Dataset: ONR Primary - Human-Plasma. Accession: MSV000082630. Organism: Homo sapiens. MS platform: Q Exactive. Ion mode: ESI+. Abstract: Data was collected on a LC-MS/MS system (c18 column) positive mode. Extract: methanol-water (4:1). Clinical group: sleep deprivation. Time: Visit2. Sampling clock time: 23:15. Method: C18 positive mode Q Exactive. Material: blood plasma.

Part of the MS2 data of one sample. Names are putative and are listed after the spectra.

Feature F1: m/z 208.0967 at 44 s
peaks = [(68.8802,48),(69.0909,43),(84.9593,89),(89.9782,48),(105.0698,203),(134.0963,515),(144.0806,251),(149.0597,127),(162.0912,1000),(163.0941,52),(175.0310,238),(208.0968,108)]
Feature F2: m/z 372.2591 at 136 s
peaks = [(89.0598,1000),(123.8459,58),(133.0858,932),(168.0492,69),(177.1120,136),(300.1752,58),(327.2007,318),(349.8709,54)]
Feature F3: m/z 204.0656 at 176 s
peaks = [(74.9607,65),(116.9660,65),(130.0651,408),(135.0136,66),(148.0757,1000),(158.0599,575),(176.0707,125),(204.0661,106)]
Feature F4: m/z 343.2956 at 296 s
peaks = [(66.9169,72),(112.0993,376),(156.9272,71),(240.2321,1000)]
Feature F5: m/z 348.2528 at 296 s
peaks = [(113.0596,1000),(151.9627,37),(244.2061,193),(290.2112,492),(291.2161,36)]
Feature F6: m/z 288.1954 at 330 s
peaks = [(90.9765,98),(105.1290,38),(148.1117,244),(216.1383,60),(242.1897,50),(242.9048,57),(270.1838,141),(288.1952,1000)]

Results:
F1 (208.0967): Likely formula C11H13NO3 ([M+H]+, ion C11H14NO3+).
Fragment ions: m/z 105.0698 C8H9+ (loss of C3H5NO3); m/z 134.0963 C9H12N+ (loss of C2H2O3); m/z 144.0806 C10H10N+ (loss of CH2O2 + H2O); m/z 149.0597 C9H9O2+ (loss of C2H5NO); m/z 162.0912 C10H12NO+ (loss of CH2O2); m/z 208.0968 C11H14NO3+ (precursor)
F2 (372.2591): Likely formula C16H34O8 ([M+NH4]+, ion C16H38NO8+). Likely class: Organooxygen compounds.
Fragment ions: m/z 89.0598 C4H9O2+; m/z 133.0858 C6H13O3+; m/z 177.1120 C8H17O4+ (loss of C8H21NO4); m/z 327.2007 C14H31O8+ (loss of C2H7N)
Possible structures for C16H34O8 [M+NH4]+ (probability): 0.30 CCOCCOCCOCCOCCOCCOCCOCCO; 0.70 other
F3 (204.0656): Likely formula C11H9NO3 ([M+H]+, ion C11H10NO3+).
Fragment ions: m/z 130.0651 C9H8N+ (loss of C2H2O3); m/z 148.0757 C9H10NO+ (loss of C2O2); m/z 158.0599 C10H8NO+ (loss of CH2O2); m/z 176.0707 C10H10NO2+ (loss of CO); m/z 204.0661 C11H10NO3+ (precursor)
Possible structures for C11H9NO3 [M+H]+ (probability): 0.18 Indole-3-pyrubate, O=C(O)C(=O)Cc1c[nH]c2ccccc12; 0.82 other
F4 (343.2956): Composition C19H39N2O3+; not identified further. Likely class: Carboxylic acids and derivatives.
Fragment ions: m/z 240.2321 C15H30NO+ (loss of C4H9NO2)
F5 (348.2528): Composition C21H34NO3+; not identified further.
Fragment ions: m/z 113.0596 C6H9O2+; m/z 244.2061 C17H26N+ (loss of C4H8O3); m/z 290.2112 C18H28NO2+ (loss of C3H6O)
F6 (288.1954): Composition C18H26NO2+; not identified further.
Fragment ions: m/z 148.1117 C10H14N+ (loss of C8H12O2); m/z 216.1383 C14H18NO+ (loss of C4H8O); m/z 242.1897 C17H24N+ (loss of CH2O2); m/z 288.1952 C18H26NO2+ (precursor)
